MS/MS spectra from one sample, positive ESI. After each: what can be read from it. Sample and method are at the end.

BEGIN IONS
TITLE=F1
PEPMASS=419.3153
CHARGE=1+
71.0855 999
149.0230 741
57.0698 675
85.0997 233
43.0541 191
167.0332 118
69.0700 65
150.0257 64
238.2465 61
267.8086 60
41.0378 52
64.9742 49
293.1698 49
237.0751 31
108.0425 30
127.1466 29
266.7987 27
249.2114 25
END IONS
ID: Putatively Bis(3,5,5-trimethylhexyl) phthalate (C26H42O4, [M+H]+): CC(CCOC(=O)c1ccccc1C(=O)OCCC(C)CC(C)(C)C)CC(C)(C)C Could also be Diisononyl phthalate (CC(C)CCCCCCOC(=O)c1ccccc1C(=O)OCCCCCCC(C)C).
Assigned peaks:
- 43.0541: C3H7+
- 57.0698: C4H9+
- 71.0855: C5H11+
- 149.0230: C8H5O3+
- 167.0332: C8H7O4+

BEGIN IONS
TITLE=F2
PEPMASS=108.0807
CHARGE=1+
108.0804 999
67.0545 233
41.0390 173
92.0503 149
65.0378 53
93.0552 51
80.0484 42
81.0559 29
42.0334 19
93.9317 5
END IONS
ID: C7H9N, seen as [M+H]+. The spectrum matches 2,6-Dimethylpyridine, Cc1cccc(C)n1 (MSI level 2). Compound class: Organoheterocyclic compounds > Pyridines and derivatives.
Assigned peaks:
- 41.0390: C3H5+
- 42.0334: C2H4N+
- 65.0378: C5H5+
- 67.0545: C5H7+
- 80.0484: C5H6N+
- 108.0804: C7H10N+ (precursor)

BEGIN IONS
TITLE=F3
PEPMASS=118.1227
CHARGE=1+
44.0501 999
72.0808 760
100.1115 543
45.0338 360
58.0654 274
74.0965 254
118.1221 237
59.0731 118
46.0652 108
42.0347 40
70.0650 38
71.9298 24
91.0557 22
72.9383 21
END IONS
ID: Level 2: N,N-Diethylethanolamine | C6H15NO | [M+H]+ | CCN(CC)CCO. Belongs to Organic nitrogen compounds > Organonitrogen compounds.
Assigned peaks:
- 44.0501: C2H6N+
- 45.0338: C2H5O+
- 46.0652: C2H8N+
- 58.0654: C3H8N+
- 70.0650: C4H8N+
- 72.0808: C4H10N+
- 74.0965: C4H12N+
- 100.1115: C6H14N+
- 118.1221: C6H16NO+ (precursor)

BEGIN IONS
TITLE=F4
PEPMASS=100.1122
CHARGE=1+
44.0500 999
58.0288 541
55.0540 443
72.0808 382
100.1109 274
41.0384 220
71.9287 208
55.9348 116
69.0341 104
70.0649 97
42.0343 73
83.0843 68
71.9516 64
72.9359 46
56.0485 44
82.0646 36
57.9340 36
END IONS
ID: Ion C6H14N+, likely [M+H]+ of C6H13N; structure open.
Possible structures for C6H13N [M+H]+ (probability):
- CC1CCCCN1 0.13
- Cyclohexylamine, NC1CCCCC1 0.06
- 2,5-dimethylpyrrolidine, CC1CCC(C)N1 0.03
- not listed 0.78
Assigned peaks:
- 41.0384: C3H5+
- 42.0343: C2H4N+
- 44.0500: C2H6N+
- 55.0540: C4H7+
- 56.0485: C3H6N+
- 70.0649: C4H8N+
- 72.0808: C4H10N+
- 100.1109: C6H14N+ (precursor)

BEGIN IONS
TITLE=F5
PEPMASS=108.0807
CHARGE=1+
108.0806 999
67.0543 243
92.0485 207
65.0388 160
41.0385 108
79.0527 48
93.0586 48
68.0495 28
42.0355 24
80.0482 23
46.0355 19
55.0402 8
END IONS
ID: Neutral formula C7H9N ([M+H]+); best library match 2,6-Dimethylpyridine, SMILES Cc1cccc(C)n1. (Pyridines and derivatives).
Assigned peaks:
- 41.0385: C3H5+
- 65.0388: C5H5+
- 67.0543: C5H7+
- 92.0485: C6H6N+
- 108.0806: C7H10N+ (precursor)

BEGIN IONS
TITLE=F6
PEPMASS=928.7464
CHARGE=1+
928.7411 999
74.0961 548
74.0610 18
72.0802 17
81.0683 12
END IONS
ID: Unknown.

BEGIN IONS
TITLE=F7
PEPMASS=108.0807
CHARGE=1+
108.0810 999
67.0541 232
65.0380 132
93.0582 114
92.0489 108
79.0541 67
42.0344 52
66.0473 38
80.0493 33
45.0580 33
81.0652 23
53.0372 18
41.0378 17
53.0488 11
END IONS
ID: Putatively 2,6-Dimethylpyridine (C7H9N, [M+H]+): Cc1cccc(C)n1 Could also be 3,5-Dimethylpyridine (Cc1cncc(C)c1). Compound class: Pyridines and derivatives.
Assigned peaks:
- 41.0378: C3H5+
- 42.0344: C2H4N+
- 65.0380: C5H5+
- 67.0541: C5H7+
- 79.0541: C6H7+
- 80.0493: C5H6N+
- 92.0489: C6H6N+
- 108.0810: C7H10N+ (precursor)

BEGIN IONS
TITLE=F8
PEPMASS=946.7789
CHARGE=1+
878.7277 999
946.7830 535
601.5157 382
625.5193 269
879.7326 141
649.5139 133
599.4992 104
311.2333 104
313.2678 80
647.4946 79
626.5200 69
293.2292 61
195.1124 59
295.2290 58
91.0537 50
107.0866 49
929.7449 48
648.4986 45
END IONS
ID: No annotation.

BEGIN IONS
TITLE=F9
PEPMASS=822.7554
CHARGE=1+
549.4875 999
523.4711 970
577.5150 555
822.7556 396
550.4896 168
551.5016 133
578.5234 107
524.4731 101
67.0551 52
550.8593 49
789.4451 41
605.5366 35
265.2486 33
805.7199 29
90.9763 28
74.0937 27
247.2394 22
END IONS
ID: triacylglycerol; TG 48:1; C51H96O6; [M+NH4]+.
Assigned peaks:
- 523.4711: C33H63O4+
- 549.4875: C35H65O4+
- 551.5016: C35H67O4+
- 822.7556: C51H100NO6+ (precursor)

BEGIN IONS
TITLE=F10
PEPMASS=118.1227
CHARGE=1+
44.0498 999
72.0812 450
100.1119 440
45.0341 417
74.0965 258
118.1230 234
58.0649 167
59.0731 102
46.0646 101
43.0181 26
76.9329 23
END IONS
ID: N,N-Diethylethanolamine, C6H15NO, [M+H]+, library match (level 2). SMILES CCN(CC)CCO. Class: Organonitrogen compounds.
Assigned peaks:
- 44.0498: C2H6N+
- 45.0341: C2H5O+
- 46.0646: C2H8N+
- 58.0649: C3H8N+
- 72.0812: C4H10N+
- 74.0965: C4H12N+
- 100.1119: C6H14N+
- 118.1230: C6H16NO+ (precursor)

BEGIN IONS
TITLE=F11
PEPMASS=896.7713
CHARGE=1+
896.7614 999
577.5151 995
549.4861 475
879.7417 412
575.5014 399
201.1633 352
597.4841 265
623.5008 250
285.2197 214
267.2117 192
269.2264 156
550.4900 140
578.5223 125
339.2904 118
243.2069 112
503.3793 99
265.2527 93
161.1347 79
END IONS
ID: Level 3: TG 54:6 | C57H98O6 | [M+NH4]+.
Assigned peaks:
- 201.1633: C15H21+
- 265.2527: C18H33O+
- 269.2264: C20H29+
- 285.2197: C20H29O+
- 339.2904: C24H37N+•
- 549.4861: C35H65O4+
- 575.5014: C37H67O4+
- 597.4841: C39H65O4+
- 623.5008: C41H67O4+
- 879.7417: C57H99O6+
- 896.7614: C57H102NO6+ (precursor)

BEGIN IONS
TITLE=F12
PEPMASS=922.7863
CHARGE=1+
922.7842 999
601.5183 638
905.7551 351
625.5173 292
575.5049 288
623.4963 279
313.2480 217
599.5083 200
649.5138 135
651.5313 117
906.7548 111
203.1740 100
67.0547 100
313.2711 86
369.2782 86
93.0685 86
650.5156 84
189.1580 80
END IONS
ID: Composition C59H104NO6+; not identified further. Class: Glycerolipids.
Assigned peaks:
- 67.0547: C5H7+
- 369.2782: C25H37O2+
- 575.5049: C40H65NO+•
- 601.5183: C39H69O4+
- 625.5173: C41H69O4+
- 651.5313: C43H71O4+
- 905.7551: C59H101O6+
- 906.7548: C58H100NO6+
- 922.7842: C59H104NO6+ (precursor)

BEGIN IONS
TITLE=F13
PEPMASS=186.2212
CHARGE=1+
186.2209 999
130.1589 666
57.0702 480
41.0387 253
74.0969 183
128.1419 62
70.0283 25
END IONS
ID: Composition C12H28N+; not identified further. Class: Organonitrogen compounds.
Assigned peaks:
- 41.0387: C3H5+
- 57.0702: C4H9+
- 74.0969: C4H12N+
- 130.1589: C8H20N+
- 186.2209: C12H28N+ (precursor)

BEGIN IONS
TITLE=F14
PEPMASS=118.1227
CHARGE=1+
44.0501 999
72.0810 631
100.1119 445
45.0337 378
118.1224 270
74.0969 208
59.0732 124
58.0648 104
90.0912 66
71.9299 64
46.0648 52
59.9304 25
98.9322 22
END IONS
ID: Putatively N,N-Diethylethanolamine (C6H15NO, [M+H]+): CCN(CC)CCO. Belongs to Organic nitrogen compounds / Organonitrogen compounds.
Assigned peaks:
- 44.0501: C2H6N+
- 45.0337: C2H5O+
- 46.0648: C2H8N+
- 58.0648: C3H8N+
- 72.0810: C4H10N+
- 74.0969: C4H12N+
- 100.1119: C6H14N+
- 118.1224: C6H16NO+ (precursor)

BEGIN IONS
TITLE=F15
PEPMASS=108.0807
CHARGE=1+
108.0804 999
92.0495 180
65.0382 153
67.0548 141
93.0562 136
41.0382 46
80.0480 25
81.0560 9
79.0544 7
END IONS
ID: [M+H]+, C7H9N, Cc1cccc(C)n1, 2,6-Dimethylpyridine [level 2] The spectrum does not separate it from 3,5-Dimethylpyridine (Cc1cncc(C)c1). Class: Pyridines and derivatives.
Assigned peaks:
- 41.0382: C3H5+
- 65.0382: C5H5+
- 67.0548: C5H7+
- 79.0544: C6H7+
- 92.0495: C6H6N+
- 93.0562: C6H7N+•
- 108.0804: C7H10N+ (precursor)

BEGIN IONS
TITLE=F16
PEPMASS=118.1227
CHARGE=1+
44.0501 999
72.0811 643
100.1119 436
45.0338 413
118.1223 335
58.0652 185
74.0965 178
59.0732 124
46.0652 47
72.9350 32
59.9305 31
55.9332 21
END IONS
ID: [M+H]+, C6H15NO, C(C)N(CC)CCO, N,N-Diethylethanolamine [level 2]. Belongs to Organic nitrogen compounds / Organonitrogen compounds.
Assigned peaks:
- 44.0501: C2H6N+
- 45.0338: C2H5O+
- 46.0652: C2H8N+
- 58.0652: C3H8N+
- 72.0811: C4H10N+
- 74.0965: C4H12N+
- 100.1119: C6H14N+
- 118.1223: C6H16NO+ (precursor)

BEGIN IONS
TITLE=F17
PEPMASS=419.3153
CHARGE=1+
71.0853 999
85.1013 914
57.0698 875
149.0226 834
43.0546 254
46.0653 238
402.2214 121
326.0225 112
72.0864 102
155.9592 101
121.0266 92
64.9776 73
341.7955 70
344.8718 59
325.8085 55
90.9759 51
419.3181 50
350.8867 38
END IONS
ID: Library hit: Bis(3,5,5-trimethylhexyl) phthalate; C26H42O4; [M+H]+; CC(C)(C)CC(C)CCOC(=O)c1ccccc1C(=O)OCCC(C)CC(C)(C)C. The isomer Diisononyl phthalate (CC(C)CCCCCCOC(=O)c1ccccc1C(=O)OCCCCCCC(C)C) fits about as well.
Assigned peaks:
- 43.0546: C3H7+
- 57.0698: C4H9+
- 71.0853: C5H11+
- 85.1013: C6H13+
- 149.0226: C8H5O3+
- 419.3181: C26H43O4+ (precursor)

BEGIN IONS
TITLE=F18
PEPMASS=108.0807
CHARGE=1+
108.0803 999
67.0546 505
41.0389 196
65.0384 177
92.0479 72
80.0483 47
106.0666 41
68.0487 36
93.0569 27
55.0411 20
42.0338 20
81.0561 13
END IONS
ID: Level 2: 2,6-Dimethylpyridine | C7H9N | [M+H]+ | Cc1cccc(C)n1. Compound class: Organoheterocyclic compounds > Pyridines and derivatives.
Assigned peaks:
- 41.0389: C3H5+
- 42.0338: C2H4N+
- 65.0384: C5H5+
- 67.0546: C5H7+
- 108.0803: C7H10N+ (precursor)

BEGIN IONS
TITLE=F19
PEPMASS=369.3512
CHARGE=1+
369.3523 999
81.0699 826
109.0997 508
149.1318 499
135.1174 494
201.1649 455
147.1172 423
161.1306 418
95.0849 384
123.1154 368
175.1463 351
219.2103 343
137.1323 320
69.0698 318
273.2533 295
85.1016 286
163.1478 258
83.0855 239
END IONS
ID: Composition C27H45+; not identified further.
Possible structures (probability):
- 5alpha-cholest-7-en-3beta-ol, CC(C)CCCC(C)C1CCC2C3=CCC4CC(O)CCC4(C)C3CCC21C as [M+H-H2O]+ 0.07
- CC(C)CCCC(C)C1CCC2C3C(O)CC4=CCCCC4(C)C3CCC12C as [M+H-H2O]+ 0.03
- CC(C)=CCCC(C)C1CCC2C3CC=C4CCCCC4(C)C3CCC12C as [M+H]+ 0.03
- Cholestan-3-One, CC(C)CCCC(C)C1CCC2C3CCC4CC(=O)CCC4(C)C3CCC12C as [M+H-H2O]+ 0.03
- not listed 0.84
Assigned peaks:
- 69.0698: C5H9+
- 81.0699: C6H9+
- 83.0855: C6H11+
- 85.1016: C6H13+
- 95.0849: C7H11+
- 135.1174: C10H15+
- 137.1323: C10H17+
- 147.1172: C11H15+
- 149.1318: C11H17+
- 163.1478: C12H19+
- 219.2103: C16H27+
- 369.3523: C27H45+ (precursor)

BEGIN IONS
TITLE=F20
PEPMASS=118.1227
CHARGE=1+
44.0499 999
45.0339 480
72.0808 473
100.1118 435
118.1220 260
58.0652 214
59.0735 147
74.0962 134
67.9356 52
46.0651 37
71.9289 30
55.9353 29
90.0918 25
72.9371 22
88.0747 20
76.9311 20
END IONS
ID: N,N-Diethylethanolamine, C6H15NO, [M+H]+, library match (level 2). SMILES C(CO)N(CC)CC. Compound class: Organonitrogen compounds.
Assigned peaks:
- 44.0499: C2H6N+
- 45.0339: C2H5O+
- 46.0651: C2H8N+
- 58.0652: C3H8N+
- 72.0808: C4H10N+
- 74.0962: C4H12N+
- 100.1118: C6H14N+
- 118.1220: C6H16NO+ (precursor)

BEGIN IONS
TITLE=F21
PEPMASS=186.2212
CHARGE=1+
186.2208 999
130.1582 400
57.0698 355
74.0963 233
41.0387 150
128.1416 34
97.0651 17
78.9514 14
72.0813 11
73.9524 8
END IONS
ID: Composition C12H28N+; not identified further. Class: Organonitrogen compounds.
Assigned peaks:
- 41.0387: C3H5+
- 57.0698: C4H9+
- 74.0963: C4H12N+
- 130.1582: C8H20N+
- 186.2208: C12H28N+ (precursor)

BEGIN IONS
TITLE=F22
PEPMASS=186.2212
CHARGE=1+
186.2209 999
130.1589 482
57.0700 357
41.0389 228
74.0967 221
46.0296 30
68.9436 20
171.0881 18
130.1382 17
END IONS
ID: Composition C12H28N+; not identified further. Class: Organonitrogen compounds.
Assigned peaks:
- 41.0389: C3H5+
- 57.0700: C4H9+
- 74.0967: C4H12N+
- 130.1589: C8H20N+
- 186.2209: C12H28N+ (precursor)

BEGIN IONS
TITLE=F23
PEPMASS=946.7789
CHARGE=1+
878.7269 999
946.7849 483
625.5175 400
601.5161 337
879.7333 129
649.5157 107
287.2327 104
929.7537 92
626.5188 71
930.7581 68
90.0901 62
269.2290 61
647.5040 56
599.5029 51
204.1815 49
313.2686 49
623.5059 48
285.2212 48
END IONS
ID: Not annotated.

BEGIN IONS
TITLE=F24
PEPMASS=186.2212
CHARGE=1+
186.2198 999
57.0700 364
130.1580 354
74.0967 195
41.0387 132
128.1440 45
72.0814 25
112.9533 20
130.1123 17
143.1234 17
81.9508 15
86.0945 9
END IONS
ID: Composition C12H28N+; not identified further. Class: Organonitrogen compounds.
Assigned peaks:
- 41.0387: C3H5+
- 57.0700: C4H9+
- 72.0814: C4H10N+
- 74.0967: C4H12N+
- 128.1440: C8H18N+
- 130.1580: C8H20N+
- 186.2198: C12H28N+ (precursor)

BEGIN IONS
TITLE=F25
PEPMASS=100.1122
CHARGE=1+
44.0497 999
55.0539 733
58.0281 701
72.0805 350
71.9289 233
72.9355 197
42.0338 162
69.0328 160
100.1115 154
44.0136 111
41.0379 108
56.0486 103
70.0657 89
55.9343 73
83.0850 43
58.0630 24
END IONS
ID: Ion C6H14N+, likely [M+H]+ of C6H13N; structure open.
Possible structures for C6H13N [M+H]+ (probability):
- CC1CCCCN1 0.13
- Cyclohexylamine, NC1CCCCC1 0.06
- 2,5-dimethylpyrrolidine, CC1CCC(C)N1 0.03
- not listed 0.78
Assigned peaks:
- 41.0379: C3H5+
- 42.0338: C2H4N+
- 44.0497: C2H6N+
- 55.0539: C4H7+
- 56.0486: C3H6N+
- 70.0657: C4H8N+
- 72.0805: C4H10N+
- 83.0850: C6H11+
- 100.1115: C6H14N+ (precursor)

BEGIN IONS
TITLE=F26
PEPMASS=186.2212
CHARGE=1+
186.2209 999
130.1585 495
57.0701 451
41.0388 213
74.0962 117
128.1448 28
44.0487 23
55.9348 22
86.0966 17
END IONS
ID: [M+H]+ of Tributylamine (C12H27N); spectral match. CCCCN(CCCC)CCCC.
Assigned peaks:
- 57.0701: C4H9+
- 74.0962: C4H12N+
- 86.0966: C5H12N+
- 130.1585: C8H20N+
- 186.2209: C12H28N+ (precursor)

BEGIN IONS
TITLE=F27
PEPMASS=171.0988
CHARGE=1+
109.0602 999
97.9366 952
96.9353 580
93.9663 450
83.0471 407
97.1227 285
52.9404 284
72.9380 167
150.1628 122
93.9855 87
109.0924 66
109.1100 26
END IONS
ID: Not annotated.

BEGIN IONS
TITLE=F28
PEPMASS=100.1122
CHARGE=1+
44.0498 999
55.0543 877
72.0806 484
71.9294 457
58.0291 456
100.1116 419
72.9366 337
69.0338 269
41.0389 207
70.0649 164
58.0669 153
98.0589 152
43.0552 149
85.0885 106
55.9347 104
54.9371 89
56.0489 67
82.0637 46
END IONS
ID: Ion C6H14N+, likely [M+H]+ of C6H13N; structure open.
Possible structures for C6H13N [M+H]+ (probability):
- CC1CCCCN1 0.13
- Cyclohexylamine, NC1CCCCC1 0.06
- 2,5-dimethylpyrrolidine, CC1CCC(C)N1 0.03
- not listed 0.78
Assigned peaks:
- 41.0389: C3H5+
- 44.0498: C2H6N+
- 55.0543: C4H7+
- 56.0489: C3H6N+
- 70.0649: C4H8N+
- 72.0806: C4H10N+
- 100.1116: C6H14N+ (precursor)

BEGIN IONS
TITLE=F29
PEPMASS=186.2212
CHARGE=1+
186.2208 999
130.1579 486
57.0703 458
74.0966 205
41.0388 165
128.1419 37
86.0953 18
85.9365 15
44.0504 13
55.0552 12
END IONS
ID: Composition C12H28N+; not identified further. Class: Organonitrogen compounds.
Assigned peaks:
- 41.0388: C3H5+
- 57.0703: C4H9+
- 74.0966: C4H12N+
- 130.1579: C8H20N+
- 186.2208: C12H28N+ (precursor)

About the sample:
Source: Homo sapiens
Mass spectrometer: 6545 Q-TOF LC/MS
Dataset: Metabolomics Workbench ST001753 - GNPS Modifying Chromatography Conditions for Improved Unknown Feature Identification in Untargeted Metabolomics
